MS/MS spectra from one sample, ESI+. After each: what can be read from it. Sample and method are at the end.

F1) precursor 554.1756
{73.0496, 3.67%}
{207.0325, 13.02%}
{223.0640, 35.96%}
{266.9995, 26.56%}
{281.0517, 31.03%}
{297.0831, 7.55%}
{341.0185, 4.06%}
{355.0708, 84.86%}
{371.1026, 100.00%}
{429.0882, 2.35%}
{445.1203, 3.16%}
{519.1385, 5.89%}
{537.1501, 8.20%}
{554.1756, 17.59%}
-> Unassigned. tR 2.9 min.

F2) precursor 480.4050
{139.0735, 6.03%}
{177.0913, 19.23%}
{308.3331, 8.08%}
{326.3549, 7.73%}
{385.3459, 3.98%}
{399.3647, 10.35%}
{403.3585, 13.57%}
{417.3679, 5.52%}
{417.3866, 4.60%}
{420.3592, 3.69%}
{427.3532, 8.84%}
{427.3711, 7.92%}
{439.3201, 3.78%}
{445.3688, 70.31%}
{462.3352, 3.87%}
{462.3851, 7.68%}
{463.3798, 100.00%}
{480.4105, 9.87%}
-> The ion is C29H54NO4+. (p = 1.00). tR 3.3 min.
Fragment ions: 177.0913 = C11H13O2+ | 308.3331 = C21H42N+ | 399.3647 = C28H47O+ (loss of CH7NO3) | 403.3585 = C27H47O2+ (loss of C2H7NO2) | 445.3688 = C29H49O3+ (loss of H2O + NH3) | 463.3798 = C29H51O4+ (loss of NH3) | 480.4105 = C29H54NO4+ precursor

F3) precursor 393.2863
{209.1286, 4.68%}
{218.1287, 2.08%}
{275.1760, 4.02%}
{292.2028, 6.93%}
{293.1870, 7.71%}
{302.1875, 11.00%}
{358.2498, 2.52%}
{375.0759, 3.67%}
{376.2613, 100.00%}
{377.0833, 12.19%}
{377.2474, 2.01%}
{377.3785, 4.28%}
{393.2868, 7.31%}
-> The ion is C21H37N4O3+. Likely class: Benzene and substituted derivatives. (p = 0.97). tR 0.6 min.
Fragment ions: 209.1286 = C11H17N2O2+ | 275.1760 = C16H23N2O2+ | 292.2028 = C16H26N3O2+ | 293.1870 = C16H25N2O3+ | 302.1875 = C19H26O3+• | 376.2613 = C21H34N3O3+ (loss of NH3) | 393.2868 = C21H37N4O3+ precursor

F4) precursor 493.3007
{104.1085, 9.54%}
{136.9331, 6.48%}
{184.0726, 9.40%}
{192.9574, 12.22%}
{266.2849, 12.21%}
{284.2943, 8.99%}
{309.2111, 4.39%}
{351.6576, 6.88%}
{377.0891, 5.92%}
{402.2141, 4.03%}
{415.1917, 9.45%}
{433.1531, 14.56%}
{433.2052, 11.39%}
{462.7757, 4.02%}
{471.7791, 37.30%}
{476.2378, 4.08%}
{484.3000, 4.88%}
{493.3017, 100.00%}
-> Not annotated. tR 2.0 min.

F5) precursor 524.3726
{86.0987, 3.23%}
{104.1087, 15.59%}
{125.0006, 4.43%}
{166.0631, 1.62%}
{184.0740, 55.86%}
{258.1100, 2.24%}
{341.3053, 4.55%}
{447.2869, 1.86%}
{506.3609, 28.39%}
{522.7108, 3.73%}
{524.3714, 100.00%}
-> C26H54NO7P, seen as [M+H]+: LPC 18:0. The spectrum gives chain length, not branching or attachment site. Class: lysophosphatidylcholine. tR 2.4 min.
Fragment ions: 125.0006 = C2H6O4P+ | 166.0631 = C5H13NO3P+ | 184.0740 = C5H15NO4P+ | 258.1100 = C8H21NO6P+ | 341.3053 = C21H41O3+ | 447.2869 = C23H44O6P+ (loss of C3H11NO) | 506.3609 = C26H53NO6P+ (loss of H2O) | 524.3714 = C26H55NO7P+ precursor

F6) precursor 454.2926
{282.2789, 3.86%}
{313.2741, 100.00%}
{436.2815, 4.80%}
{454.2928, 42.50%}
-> Lipid: LPE 16:0 (C21H44NO7P, [M+H]+). tR 1.6 min.
Fragment ions: 313.2741 = C19H37O3+ | 436.2815 = C21H43NO6P+ (loss of H2O) | 454.2928 = C21H45NO7P+ precursor

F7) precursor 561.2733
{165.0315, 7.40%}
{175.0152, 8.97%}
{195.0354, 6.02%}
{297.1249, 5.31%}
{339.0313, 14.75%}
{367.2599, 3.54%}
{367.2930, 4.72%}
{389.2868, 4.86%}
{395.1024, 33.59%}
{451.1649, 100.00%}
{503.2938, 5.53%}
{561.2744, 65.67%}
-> No confident match or formula. tR 1.4 min.

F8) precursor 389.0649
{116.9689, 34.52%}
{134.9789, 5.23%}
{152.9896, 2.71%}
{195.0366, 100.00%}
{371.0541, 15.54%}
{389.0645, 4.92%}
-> No confident match or formula. tR 3.0 min.

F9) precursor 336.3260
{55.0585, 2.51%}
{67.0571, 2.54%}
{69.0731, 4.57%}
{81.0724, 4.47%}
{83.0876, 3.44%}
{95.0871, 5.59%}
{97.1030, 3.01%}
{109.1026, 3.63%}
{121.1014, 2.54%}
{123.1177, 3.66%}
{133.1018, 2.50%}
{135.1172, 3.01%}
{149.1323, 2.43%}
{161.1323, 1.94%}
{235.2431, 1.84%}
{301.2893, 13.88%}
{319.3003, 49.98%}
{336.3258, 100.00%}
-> The ion is C22H42NO+. (p = 0.99). tR 3.7 min.
Fragment ions: 121.1014 = C9H13+ | 123.1177 = C9H15+ | 133.1018 = C10H13+ | 135.1172 = C10H15+ | 149.1323 = C11H17+ | 301.2893 = C22H37+ (loss of H2O + NH3) | 319.3003 = C22H39O+ (loss of NH3) | 336.3258 = C22H42NO+ precursor

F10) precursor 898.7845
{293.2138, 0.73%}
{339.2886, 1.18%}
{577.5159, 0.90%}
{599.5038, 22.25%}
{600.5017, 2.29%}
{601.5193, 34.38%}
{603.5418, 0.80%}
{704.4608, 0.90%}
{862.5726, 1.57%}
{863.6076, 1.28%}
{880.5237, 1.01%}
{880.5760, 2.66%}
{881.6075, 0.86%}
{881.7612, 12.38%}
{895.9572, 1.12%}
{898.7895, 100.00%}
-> Level 3: TG 54:5 | C57H100O6 | [M+NH4]+. tR 2.8 min.
Fragment ions: 599.5038 = C39H67O4+ | 600.5017 = C38H66NO4+ | 601.5193 = C39H69O4+ | 881.7612 = C57H101O6+ (loss of NH3) | 898.7895 = C57H104NO6+ precursor

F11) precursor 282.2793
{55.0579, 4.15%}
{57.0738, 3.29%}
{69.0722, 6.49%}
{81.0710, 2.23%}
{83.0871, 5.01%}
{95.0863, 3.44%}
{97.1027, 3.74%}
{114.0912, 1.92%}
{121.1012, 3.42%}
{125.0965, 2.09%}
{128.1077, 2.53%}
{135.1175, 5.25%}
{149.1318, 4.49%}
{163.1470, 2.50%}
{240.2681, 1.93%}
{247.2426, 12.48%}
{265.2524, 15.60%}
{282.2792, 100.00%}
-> Likely formula C18H35NO ([M+H]+, ion C18H36NO+). Likely class: Fatty Acyls. (p = 0.90). tR 2.7 min.
Fragment ions: 81.0710 = C6H9+ | 95.0863 = C7H11+ | 114.0912 = C6H12NO+ | 121.1012 = C9H13+ | 125.0965 = C8H13O+ | 128.1077 = C7H14NO+ | 135.1175 = C10H15+ | 149.1318 = C11H17+ | 240.2681 = C16H34N+ (loss of C2H2O) | 247.2426 = C18H31+ (loss of H2O + NH3) | 265.2524 = C18H33O+ (loss of NH3) | 282.2792 = C18H36NO+ precursor

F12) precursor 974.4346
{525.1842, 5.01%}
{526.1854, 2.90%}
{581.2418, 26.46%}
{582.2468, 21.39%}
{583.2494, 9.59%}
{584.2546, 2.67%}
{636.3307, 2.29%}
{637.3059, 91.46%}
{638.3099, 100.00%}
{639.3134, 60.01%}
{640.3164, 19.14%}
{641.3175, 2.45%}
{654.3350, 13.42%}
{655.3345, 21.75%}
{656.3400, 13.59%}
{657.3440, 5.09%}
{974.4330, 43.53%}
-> Unassigned. tR 2.6 min.

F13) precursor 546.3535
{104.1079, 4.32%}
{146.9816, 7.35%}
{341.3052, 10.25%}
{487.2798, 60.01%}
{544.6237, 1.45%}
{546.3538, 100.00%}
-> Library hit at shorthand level: LPC 18:0 | C26H54NO7P | [M+Na]+. tR 2.3 min.
Fragment ions: 104.1079 = C5H14NO+ | 146.9816 = C2H5NaO4P+ | 341.3052 = C21H41O3+ | 487.2798 = C23H45NaO7P+ (loss of C3H9N) | 546.3538 = C26H54NNaO7P+ precursor

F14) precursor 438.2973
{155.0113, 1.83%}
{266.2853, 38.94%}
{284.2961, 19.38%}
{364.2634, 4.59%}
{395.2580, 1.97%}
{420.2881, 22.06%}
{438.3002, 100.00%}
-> [M+H]+ of LPE O-16:1, C21H44NO6P; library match, given at the level the spectrum supports. (ether lysophosphatidylethanolamine). tR 2.0 min.
Fragment ions: 155.0113 = C3H8O5P+ | 266.2853 = C18H36N+ | 284.2961 = C18H38NO+ | 420.2881 = C21H43NO5P+ (loss of H2O) | 438.3002 = C21H45NO6P+ precursor

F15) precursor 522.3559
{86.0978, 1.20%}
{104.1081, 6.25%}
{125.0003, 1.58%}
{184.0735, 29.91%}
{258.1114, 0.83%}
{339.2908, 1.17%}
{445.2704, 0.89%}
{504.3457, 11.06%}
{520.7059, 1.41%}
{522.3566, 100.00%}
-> LPC 18:1, C26H52NO7P, [M+H]+; lysophosphatidylcholine by its class-specific fragments. tR 1.8 min.
Fragment ions: 104.1081 = C5H14NO+ | 125.0003 = C2H6O4P+ | 184.0735 = C5H15NO4P+ | 504.3457 = C26H51NO6P+ (loss of H2O) | 522.3566 = C26H53NO7P+ precursor

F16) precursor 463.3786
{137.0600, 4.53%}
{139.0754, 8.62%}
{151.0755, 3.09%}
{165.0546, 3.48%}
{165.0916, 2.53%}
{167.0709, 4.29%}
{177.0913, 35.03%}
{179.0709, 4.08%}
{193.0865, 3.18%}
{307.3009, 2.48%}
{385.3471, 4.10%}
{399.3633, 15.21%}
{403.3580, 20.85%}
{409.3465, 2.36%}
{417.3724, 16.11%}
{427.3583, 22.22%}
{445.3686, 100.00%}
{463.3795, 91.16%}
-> The ion is C29H51O4+. (p = 1.00). tR 3.4 min.
Fragment ions: 137.0600 = C8H9O2+ | 139.0754 = C8H11O2+ | 167.0709 = C9H11O3+ | 177.0913 = C11H13O2+ | 179.0709 = C10H11O3+ | 385.3471 = C27H45O+ (loss of C2H6O3) | 399.3633 = C28H47O+ (loss of CH2O2 + H2O) | 403.3580 = C27H47O2+ (loss of C2H4O2) | 417.3724 = C28H49O2+ (loss of CH2O2) | 427.3583 = C29H47O2+ (loss of 2 H2O) | 445.3686 = C29H49O3+ (loss of H2O) | 463.3795 = C29H51O4+ precursor

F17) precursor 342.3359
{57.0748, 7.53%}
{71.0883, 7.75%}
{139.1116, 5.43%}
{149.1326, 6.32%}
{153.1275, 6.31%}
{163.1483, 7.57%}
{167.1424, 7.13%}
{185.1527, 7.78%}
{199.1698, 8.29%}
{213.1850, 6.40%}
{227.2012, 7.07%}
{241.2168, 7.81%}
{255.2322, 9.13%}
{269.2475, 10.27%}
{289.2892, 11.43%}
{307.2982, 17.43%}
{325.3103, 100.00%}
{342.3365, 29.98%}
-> The ion is C21H44NO2+. (p = 0.99). tR 4.0 min.
Fragment ions: 139.1116 = C9H15O+ | 149.1326 = C11H17+ | 153.1275 = C10H17O+ | 163.1483 = C12H19+ | 199.1698 = C12H23O2+ | 213.1850 = C13H25O2+ | 227.2012 = C14H27O2+ | 241.2168 = C15H29O2+ | 255.2322 = C16H31O2+ (loss of C5H13N) | 269.2475 = C17H33O2+ (loss of C4H11N) | 289.2892 = C21H37+ (loss of 2 H2O + NH3) | 325.3103 = C21H41O2+ (loss of NH3) | 342.3365 = C21H44NO2+ precursor
Possible structures for C21H40O2 [M+NH4]+ (probability): 0.10 10-[(1R,2S)-2-octylcyclopropyl]decanoic acid, CCCCCCCCC1CC1CCCCCCCCCC(=O)O | 0.90 other

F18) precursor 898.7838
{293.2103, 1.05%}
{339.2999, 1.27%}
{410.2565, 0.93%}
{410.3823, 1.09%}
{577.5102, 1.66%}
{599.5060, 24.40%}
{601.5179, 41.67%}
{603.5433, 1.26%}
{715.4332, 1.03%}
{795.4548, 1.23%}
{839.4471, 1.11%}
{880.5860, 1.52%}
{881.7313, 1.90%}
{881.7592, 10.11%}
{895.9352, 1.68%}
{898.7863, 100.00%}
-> triacylglycerol; TG 54:5; C57H100O6; [M+NH4]+. tR 2.1 min.
Fragment ions: 599.5060 = C39H67O4+ | 601.5179 = C39H69O4+ | 881.7592 = C57H101O6+ (loss of NH3) | 898.7863 = C57H104NO6+ precursor

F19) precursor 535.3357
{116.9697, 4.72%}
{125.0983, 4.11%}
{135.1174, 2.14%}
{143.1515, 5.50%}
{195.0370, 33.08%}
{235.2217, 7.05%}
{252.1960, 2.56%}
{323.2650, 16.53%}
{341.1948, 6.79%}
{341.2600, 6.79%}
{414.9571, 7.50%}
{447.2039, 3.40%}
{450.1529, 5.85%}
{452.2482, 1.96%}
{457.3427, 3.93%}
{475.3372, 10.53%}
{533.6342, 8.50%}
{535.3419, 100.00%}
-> No confident match or formula. tR 1.2 min.

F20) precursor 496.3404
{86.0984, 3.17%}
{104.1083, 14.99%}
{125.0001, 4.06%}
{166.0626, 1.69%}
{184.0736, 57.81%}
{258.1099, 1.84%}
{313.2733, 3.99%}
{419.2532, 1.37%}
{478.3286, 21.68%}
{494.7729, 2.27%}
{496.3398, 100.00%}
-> Lipid: LPC 16:0 (C24H50NO7P, [M+H]+). tR 1.6 min.
Fragment ions: 125.0001 = C2H6O4P+ | 184.0736 = C5H15NO4P+ | 313.2733 = C19H37O3+ | 478.3286 = C24H49NO6P+ (loss of H2O) | 496.3398 = C24H51NO7P+ precursor

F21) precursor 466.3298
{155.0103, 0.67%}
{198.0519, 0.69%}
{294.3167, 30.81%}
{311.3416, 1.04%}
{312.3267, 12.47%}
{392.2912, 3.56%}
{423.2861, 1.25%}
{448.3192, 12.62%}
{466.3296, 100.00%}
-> Likely formula C23H48NO6P ([M+H]+, ion C23H49NO6P+). Likely class: Glycerophospholipids. (p = 0.98). tR 2.9 min.
Fragment ions: 294.3167 = C20H40N+ | 312.3267 = C20H42NO+ | 392.2912 = C20H43NO4P+ (loss of C3H6O2) | 423.2861 = C21H44O6P+ (loss of C2H5N) | 448.3192 = C23H47NO5P+ (loss of H2O) | 466.3296 = C23H49NO6P+ precursor

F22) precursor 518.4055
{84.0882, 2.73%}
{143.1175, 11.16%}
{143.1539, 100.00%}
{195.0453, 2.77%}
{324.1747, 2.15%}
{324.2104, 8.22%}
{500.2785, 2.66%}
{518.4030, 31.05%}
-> No confident match or formula. tR 0.7 min.

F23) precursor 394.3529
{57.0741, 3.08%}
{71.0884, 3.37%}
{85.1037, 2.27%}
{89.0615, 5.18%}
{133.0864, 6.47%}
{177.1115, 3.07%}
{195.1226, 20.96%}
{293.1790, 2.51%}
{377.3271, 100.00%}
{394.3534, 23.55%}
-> Likely formula C21H44O5 ([M+NH4]+, ion C21H48NO5+). Likely class: Organooxygen compounds. (p = 0.92). tR 1.8 min.
Fragment ions: 195.1226 = C8H19O5+ | 377.3271 = C21H45O5+ (loss of NH3) | 394.3534 = C21H48NO5+ precursor
Possible structures for C21H44O5 [M+NH4]+ (probability): 0.26 2-[2-[2-(2-tridecoxyethoxy)ethoxy]ethoxy]ethanol, CCCCCCCCCCCCCOCCOCCOCCOCCO | 0.03 2-[2-[2-[2-(11-methyldodecoxy)ethoxy]ethoxy]ethoxy]ethanol, CC(C)CCCCCCCCCCOCCOCCOCCOCCO | 0.71 other

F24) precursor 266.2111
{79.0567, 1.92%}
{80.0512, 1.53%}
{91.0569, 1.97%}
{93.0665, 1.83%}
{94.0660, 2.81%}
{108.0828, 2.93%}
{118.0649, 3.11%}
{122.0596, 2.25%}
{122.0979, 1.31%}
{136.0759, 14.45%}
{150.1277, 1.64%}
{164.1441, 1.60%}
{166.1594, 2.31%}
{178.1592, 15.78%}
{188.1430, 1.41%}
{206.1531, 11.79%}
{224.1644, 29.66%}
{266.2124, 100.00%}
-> The ion is C16H28NO2+. (p = 0.94). tR 0.8 min.
Fragment ions: 94.0660 = C6H8N+ | 118.0649 = C8H8N+ | 122.0596 = C7H8NO+ | 136.0759 = C8H10NO+ | 150.1277 = C10H16N+ | 164.1441 = C11H18N+ | 166.1594 = C11H20N+ | 178.1592 = C12H20N+ (loss of C4H8O2) | 188.1430 = C13H18N+ (loss of C3H10O2) | 224.1644 = C13H22NO2+ (loss of C3H6) | 266.2124 = C16H28NO2+ precursor

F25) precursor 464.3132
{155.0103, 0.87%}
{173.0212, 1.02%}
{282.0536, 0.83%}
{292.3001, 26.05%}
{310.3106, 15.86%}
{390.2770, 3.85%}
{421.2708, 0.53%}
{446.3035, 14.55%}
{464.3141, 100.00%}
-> [M+H]+ of LPE O-18:2, C23H46NO6P. (p = 0.95). tR 2.2 min.
Fragment ions: 292.3001 = C20H38N+ | 310.3106 = C20H40NO+ | 390.2770 = C20H41NO4P+ (loss of C3H6O2) | 446.3035 = C23H45NO5P+ (loss of H2O) | 464.3141 = C23H47NO6P+ precursor

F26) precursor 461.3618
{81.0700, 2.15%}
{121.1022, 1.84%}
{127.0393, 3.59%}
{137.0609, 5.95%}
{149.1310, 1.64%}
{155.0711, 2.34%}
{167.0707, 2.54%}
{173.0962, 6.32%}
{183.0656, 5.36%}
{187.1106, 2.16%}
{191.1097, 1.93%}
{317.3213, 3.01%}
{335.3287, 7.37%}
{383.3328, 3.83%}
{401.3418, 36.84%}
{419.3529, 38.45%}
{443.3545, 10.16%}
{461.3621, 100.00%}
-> The ion is C29H49O4+. (p = 0.97). tR 4.2 min.
Fragment ions: 81.0700 = C6H9+ | 121.1022 = C9H13+ | 127.0393 = C6H7O3+ | 137.0609 = C8H9O2+ | 155.0711 = C8H11O3+ | 167.0707 = C9H11O3+ | 173.0962 = C12H13O+ | 183.0656 = C9H11O4+ | 317.3213 = C23H41+ | 383.3328 = C27H43O+ (loss of C2H6O3) | 401.3418 = C27H45O2+ (loss of C2H4O2) | 419.3529 = C27H47O3+ (loss of C2H2O) | 443.3545 = C29H47O3+ (loss of H2O) | 461.3621 = C29H49O4+ precursor

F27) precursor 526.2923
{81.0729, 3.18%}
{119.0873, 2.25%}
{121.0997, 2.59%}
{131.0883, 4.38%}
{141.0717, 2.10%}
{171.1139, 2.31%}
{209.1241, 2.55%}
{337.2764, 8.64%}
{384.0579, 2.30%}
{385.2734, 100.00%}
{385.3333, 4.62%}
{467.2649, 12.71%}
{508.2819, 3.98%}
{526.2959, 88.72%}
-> Fragments are those of a lysophosphatidylethanolamine. Mass fits LPE 22:6, C27H44NO7P, as [M+H]+. Double-bond position and branching are not determined. tR 1.2 min.
Fragment ions: 385.2734 = C25H37O3+ | 526.2959 = C27H45NO7P+ precursor

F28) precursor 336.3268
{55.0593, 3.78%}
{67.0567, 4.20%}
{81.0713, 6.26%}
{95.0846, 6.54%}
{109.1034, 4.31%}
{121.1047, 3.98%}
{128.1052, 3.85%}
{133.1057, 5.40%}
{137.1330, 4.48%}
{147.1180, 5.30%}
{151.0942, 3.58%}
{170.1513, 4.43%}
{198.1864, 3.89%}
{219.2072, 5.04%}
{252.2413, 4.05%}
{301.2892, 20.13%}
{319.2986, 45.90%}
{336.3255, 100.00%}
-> The ion is C22H42NO+. (p = 0.93). tR 1.8 min.
Fragment ions: 137.1330 = C10H17+ | 147.1180 = C11H15+ | 198.1864 = C12H24NO+ | 301.2892 = C22H37+ (loss of H2O + NH3) | 319.2986 = C22H39O+ (loss of NH3) | 336.3255 = C22H42NO+ precursor

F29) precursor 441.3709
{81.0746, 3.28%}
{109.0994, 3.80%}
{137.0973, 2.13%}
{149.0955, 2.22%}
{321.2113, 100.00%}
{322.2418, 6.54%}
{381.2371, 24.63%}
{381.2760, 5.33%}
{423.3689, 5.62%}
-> No annotation. tR 2.6 min.

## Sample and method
Study organism: Homo sapiens/Rattus norvegicus
Study design: Plasma from obese breast cancer survivors in a clinical weight loss study (low carbohydrate or low fat diet) was profiled by LC-MS, alongside rat plasma and mammary fat pad tissue from a parallel weight loss model.
Sample metadata: method: QTOF positive mode
Study: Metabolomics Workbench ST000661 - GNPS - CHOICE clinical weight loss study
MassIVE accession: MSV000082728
